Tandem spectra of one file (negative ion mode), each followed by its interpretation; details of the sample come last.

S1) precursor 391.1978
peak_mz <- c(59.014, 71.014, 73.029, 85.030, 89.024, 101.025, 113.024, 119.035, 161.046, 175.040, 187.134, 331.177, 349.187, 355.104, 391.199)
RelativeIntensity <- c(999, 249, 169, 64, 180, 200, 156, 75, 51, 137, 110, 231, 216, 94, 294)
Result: Ion formula C18H31O9-; adduct and structure open. Confidence 0.99. Energy setting: 27.5.
Fragment ions: 391.199 precursor; 349.187 C16H29O8-; 331.177 C16H27O7-; 187.134 C10H19O3-; 175.040 C10H7O3-; 161.046 C6H9O5-; 119.035 C4H7O4-; 113.024 C5H5O3-; 101.025 C4H5O3-; 89.024 C3H5O3-; 85.030 C4H5O2-; 73.029 C3H5O2-; 71.014 C3H3O2-; 59.014 C2H3O2-

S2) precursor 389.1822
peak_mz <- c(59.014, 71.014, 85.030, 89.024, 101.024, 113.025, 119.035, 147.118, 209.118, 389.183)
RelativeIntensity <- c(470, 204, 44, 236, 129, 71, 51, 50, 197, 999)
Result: Ion C18H29O9-, likely [M-H]- of C18H30O9; structure open. Class: Fatty Acyls. Confidence 0.99. Energy setting: 27.5.
Fragment ions: 389.183 precursor; 209.118 C12H17O3-; 147.118 C11H15-; 119.035 C4H7O4-; 113.025 C5H5O3-; 101.024 C4H5O3-; 89.024 C3H5O3-; 85.030 C4H5O2-; 71.014 C3H3O2-; 59.014 C2H3O2-

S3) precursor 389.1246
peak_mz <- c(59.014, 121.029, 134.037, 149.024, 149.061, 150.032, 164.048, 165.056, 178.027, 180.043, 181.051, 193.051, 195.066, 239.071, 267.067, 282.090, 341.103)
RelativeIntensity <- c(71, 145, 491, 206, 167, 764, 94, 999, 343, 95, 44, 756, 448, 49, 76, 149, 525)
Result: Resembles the [M-H]- spectrum of 3-methoxy-4-[2-methoxy-4-(1,2,3-trihydroxypropyl)phenoxy]benzoic acid (COc1cc(C(=O)O)ccc1Oc1ccc(C(O)C(O)CO)cc1OC, m/z 363.1085); the precursor differs by +C2H2. Formula C20H22O8, [M-H]-. Reads as C2H2 more (two carbons and a double bond). Energy setting: 27.5.
Fragment ions: 341.103 C19H17O6-; 282.090 C17H14O4-•; 239.071 C15H11O3-; 195.066 C10H11O4-; 193.051 C10H9O4-; 181.051 C9H9O4-; 178.027 C9H6O4-•; 165.056 C9H9O3-; 150.032 C8H6O3-•; 149.061 C9H9O2-; 149.024 C8H5O3-; 134.037 C8H6O2-•; 121.029 C7H5O2-

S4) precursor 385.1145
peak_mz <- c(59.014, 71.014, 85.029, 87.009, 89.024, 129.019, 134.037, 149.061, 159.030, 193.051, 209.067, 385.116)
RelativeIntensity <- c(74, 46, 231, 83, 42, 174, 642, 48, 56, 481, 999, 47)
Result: Ion formula C17H21O10-; adduct and structure open. Confidence 1.00. Energy setting: 27.5.
Fragment ions: 385.116 precursor; 209.067 C7H13O7-; 193.051 C10H9O4-; 159.030 C6H7O5-; 149.061 C9H9O2-; 134.037 C8H6O2-•; 129.019 C5H5O4-; 89.024 C3H5O3-; 87.009 C3H3O3-; 85.029 C4H5O2-; 71.014 C3H3O2-; 59.014 C2H3O2-

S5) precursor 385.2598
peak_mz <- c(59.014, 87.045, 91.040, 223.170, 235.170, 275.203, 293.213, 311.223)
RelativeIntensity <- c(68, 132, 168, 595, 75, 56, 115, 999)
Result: Ion formula C21H37O6-; adduct and structure open. Class: Fatty Acyls. Confidence 0.99. Energy setting: 27.5.
Fragment ions: 311.223 C18H31O4-; 293.213 C18H29O3-; 275.203 C18H27O2-; 235.170 C15H23O2-; 223.170 C14H23O2-; 91.040 C3H7O3-; 87.045 C4H7O2-; 59.014 C2H3O2-

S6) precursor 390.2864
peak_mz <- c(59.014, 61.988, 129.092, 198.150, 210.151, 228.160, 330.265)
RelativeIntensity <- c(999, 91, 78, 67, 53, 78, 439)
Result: Ion formula probably C20H40NO6-. Confidence 0.68. Energy setting: 27.5.
Fragment ions: 330.265 C18H36NO4-; 228.160 C12H22NO3-; 210.151 C12H20NO2-; 198.150 C11H20NO2-; 129.092 C7H13O2-; 59.014 C2H3O2-

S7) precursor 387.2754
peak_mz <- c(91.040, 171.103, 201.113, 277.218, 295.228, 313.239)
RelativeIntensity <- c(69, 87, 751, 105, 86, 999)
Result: Ion formula C21H39O6-; adduct and structure open. Confidence 1.00. Energy setting: 27.5.
Fragment ions: 313.239 C18H33O4-; 295.228 C18H31O3-; 277.218 C18H29O2-; 201.113 C10H17O4-; 171.103 C9H15O3-; 91.040 C3H7O3-

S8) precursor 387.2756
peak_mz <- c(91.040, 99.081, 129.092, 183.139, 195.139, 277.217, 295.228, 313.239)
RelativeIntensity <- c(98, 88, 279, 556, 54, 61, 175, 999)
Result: Ion formula C21H39O6-; adduct and structure open. Confidence 1.00. Energy setting: 27.5.
Fragment ions: 313.239 C18H33O4-; 295.228 C18H31O3-; 277.217 C18H29O2-; 195.139 C12H19O2-; 183.139 C11H19O2-; 129.092 C7H13O2-; 99.081 C6H11O-; 91.040 C3H7O3-

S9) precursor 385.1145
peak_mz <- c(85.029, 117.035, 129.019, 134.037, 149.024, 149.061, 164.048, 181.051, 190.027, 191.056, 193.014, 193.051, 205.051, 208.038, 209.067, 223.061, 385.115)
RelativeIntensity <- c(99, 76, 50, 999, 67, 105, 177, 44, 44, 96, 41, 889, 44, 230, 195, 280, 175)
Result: Ion C17H21O10-, likely [M-H]- of C17H22O10; structure open. Confidence 0.97. Energy setting: 27.5.
Fragment ions: 385.115 precursor; 223.061 C11H11O5-; 209.067 C7H13O7-; 208.038 C10H8O5-•; 205.051 C11H9O4-; 193.051 C10H9O4-; 191.056 C7H11O6-; 181.051 C9H9O4-; 164.048 C9H8O3-•; 149.061 C9H9O2-; 149.024 C8H5O3-; 134.037 C8H6O2-•; 129.019 C5H5O4-; 117.035 C8H5O-; 85.029 C4H5O2-

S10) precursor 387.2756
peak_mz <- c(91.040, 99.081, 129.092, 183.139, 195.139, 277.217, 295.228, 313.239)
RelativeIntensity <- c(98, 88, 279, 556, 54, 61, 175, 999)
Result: Ion formula C21H39O6-; adduct and structure open. Confidence 1.00. Energy setting: 27.5.
Fragment ions: 313.239 C18H33O4-; 295.228 C18H31O3-; 277.217 C18H29O2-; 195.139 C12H19O2-; 183.139 C11H19O2-; 129.092 C7H13O2-; 99.081 C6H11O-; 91.040 C3H7O3-

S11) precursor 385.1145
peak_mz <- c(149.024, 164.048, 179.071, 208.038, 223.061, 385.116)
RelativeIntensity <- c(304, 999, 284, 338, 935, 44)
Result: Ion C17H21O10-, likely [M-H]- of C17H22O10; structure open. Confidence 0.99. Energy setting: 27.5.
Ranked candidates for C17H22O10 [M-H]-: Sinapic acid O-glucoside, COc1cc(C=CC(=O)O)cc(OC)c1OC1OC(CO)C(O)C(O)C1O (0.49); Sinapoylhexoside, COc1cc(C=CC(=O)OC2OC(CO)C(O)C(O)C2O)cc(OC)c1O (0.16); other (0.35)
Fragment ions: 385.116 precursor; 223.061 C11H11O5-; 208.038 C10H8O5-•; 179.071 C10H11O3-; 164.048 C9H8O3-•; 149.024 C8H5O3-

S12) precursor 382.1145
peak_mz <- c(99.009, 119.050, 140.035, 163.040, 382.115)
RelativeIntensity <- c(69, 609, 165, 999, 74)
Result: Ion C17H20NO9-, likely [M-H]- of C17H21NO9; structure open. Confidence 0.99. Energy setting: 27.5.
Fragment ions: 382.115 precursor; 163.040 C9H7O3-; 140.035 C6H6NO3-; 119.050 C8H7O-; 99.009 C4H3O3-

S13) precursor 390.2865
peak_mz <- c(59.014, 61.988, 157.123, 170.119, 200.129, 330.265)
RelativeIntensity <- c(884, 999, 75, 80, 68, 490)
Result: Ion formula probably C20H40NO6-. Confidence 0.68. Energy setting: 27.5.
Fragment ions: 330.265 C18H36NO4-; 200.129 C10H18NO3-; 170.119 C9H16NO2-; 157.123 C9H17O2-; 59.014 C2H3O2-

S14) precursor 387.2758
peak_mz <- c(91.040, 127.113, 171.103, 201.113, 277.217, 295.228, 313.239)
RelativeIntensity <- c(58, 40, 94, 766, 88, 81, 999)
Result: Ion formula C21H39O6-; adduct and structure open. Confidence 1.00. Energy setting: 27.5.
Fragment ions: 313.239 C18H33O4-; 295.228 C18H31O3-; 277.217 C18H29O2-; 201.113 C10H17O4-; 171.103 C9H15O3-; 127.113 C8H15O-; 91.040 C3H7O3-

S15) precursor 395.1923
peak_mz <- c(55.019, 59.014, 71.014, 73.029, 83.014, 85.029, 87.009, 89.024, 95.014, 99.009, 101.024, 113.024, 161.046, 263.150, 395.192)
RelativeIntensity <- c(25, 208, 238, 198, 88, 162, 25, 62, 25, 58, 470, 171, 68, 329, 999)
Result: Ion formula C17H31O10-; adduct and structure open. Confidence 1.00. Energy setting: 27.5.
Fragment ions: 395.192 precursor; 263.150 C12H23O6-; 161.046 C6H9O5-; 113.024 C5H5O3-; 101.024 C4H5O3-; 99.009 C4H3O3-; 95.014 C5H3O2-; 89.024 C3H5O3-; 87.009 C3H3O3-; 85.029 C4H5O2-; 83.014 C4H3O2-; 73.029 C3H5O2-; 71.014 C3H3O2-; 59.014 C2H3O2-; 55.019 C3H3O-

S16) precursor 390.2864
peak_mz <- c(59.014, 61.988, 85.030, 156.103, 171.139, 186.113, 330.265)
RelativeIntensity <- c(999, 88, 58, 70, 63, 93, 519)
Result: Ion formula probably C20H40NO6-. Confidence 0.68. Energy setting: 27.5.
Fragment ions: 330.265 C18H36NO4-; 186.113 C9H16NO3-; 171.139 C10H19O2-; 156.103 C8H14NO2-; 85.030 C4H5O2-; 59.014 C2H3O2-

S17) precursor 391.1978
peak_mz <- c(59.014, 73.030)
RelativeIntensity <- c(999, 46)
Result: Ion C18H31O9-; neutral C16H28O7, RDBE 3; structure open. Energy setting: 27.5.
Fragment ions: 73.030 C3H5O2-; 59.014 C2H3O2-

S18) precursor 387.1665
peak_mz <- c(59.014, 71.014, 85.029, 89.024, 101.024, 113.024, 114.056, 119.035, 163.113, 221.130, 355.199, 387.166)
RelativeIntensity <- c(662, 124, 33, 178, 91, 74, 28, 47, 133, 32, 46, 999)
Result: Ion C18H27O9-, likely [M-H]- of C18H28O9; structure open. Confidence 0.98. Energy setting: 27.5.
Ranked candidates for C18H28O9 [M-H]-: 12:4+3O fatty acyl hexoside, O=C(O)CC1CCC(=O)C1CC=CCCOC1OC(CO)C(O)C(O)C1O (0.30); CC=CC(CC1C(=O)CCC1CC(=O)O)OC1OC(CO)C(O)C(O)C1O (0.07); beta-Glucopyranosyl-11-hydroxyjasmonic acid, CC(C=CCC1C(=O)CCC1CC(=O)O)OC1OC(CO)C(O)C(O)C1O (0.05); O=C(O)CC1CCC(=O)C1CC=CCCOC1C(CO)OC(O)C(O)C1O (0.04); CCC=CCC1C(=O)CC(OC2OC(CO)C(O)C(O)C2O)C1CC(=O)O (0.04); other (0.50)
Fragment ions: 387.166 precursor; 163.113 C11H15O-; 119.035 C4H7O4-; 113.024 C5H5O3-; 101.024 C4H5O3-; 89.024 C3H5O3-; 85.029 C4H5O2-; 71.014 C3H3O2-; 59.014 C2H3O2-

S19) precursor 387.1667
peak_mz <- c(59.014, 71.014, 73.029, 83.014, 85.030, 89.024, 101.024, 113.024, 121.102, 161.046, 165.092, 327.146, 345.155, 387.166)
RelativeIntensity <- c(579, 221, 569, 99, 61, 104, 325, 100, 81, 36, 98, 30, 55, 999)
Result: Ion C18H27O9-, likely [M-H]- of C18H28O9; structure open. Confidence 0.99. Energy setting: 27.5.
Ranked candidates for C18H28O9 [M-H]-: CC(=O)OCC1OC(OCC=C(C)CCC=C(C)C(=O)O)C(O)C(O)C1O (in silico) (0.19); CC(=O)OCC1OC(OCC(C)=CCCC(C)=CC(=O)O)C(O)C(O)C1O (in silico) (0.04); other (0.77)
Fragment ions: 387.166 precursor; 345.155 C16H25O8-; 327.146 C16H23O7-; 165.092 C10H13O2-; 161.046 C6H9O5-; 121.102 C9H13-; 113.024 C5H5O3-; 101.024 C4H5O3-; 89.024 C3H5O3-; 85.030 C4H5O2-; 83.014 C4H3O2-; 73.029 C3H5O2-; 71.014 C3H3O2-; 59.014 C2H3O2-

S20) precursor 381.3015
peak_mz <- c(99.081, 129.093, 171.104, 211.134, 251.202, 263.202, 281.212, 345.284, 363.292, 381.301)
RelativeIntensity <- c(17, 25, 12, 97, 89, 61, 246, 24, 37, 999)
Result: Ion C23H41O4-, likely [M-H]- of C23H42O4; structure open. Class: Fatty Acyls. Confidence 0.99. Energy setting: 27.5.
Fragment ions: 381.301 precursor; 363.292 C23H39O3-; 281.212 C17H29O3-; 263.202 C17H27O2-; 251.202 C16H27O2-; 211.134 C12H19O3-; 171.104 C9H15O3-; 129.093 C7H13O2-; 99.081 C6H11O-

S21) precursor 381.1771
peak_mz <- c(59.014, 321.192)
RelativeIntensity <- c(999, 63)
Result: Ion formula C16H29O10-; adduct and structure open. Confidence 0.99. Energy setting: 27.5.
Fragment ions: 59.014 C2H3O2-

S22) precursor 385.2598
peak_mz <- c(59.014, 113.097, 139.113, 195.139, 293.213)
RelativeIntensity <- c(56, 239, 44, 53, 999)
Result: Ion formula probably C21H37O6-. Confidence 0.78. Energy setting: 27.5.
Fragment ions: 293.213 C18H29O3-; 195.139 C12H19O2-; 139.113 C9H15O-; 113.097 C7H13O-; 59.014 C2H3O2-

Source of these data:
Organism listed for the study: Astragalus membranaceus
Instrument: Q Exactive
Study: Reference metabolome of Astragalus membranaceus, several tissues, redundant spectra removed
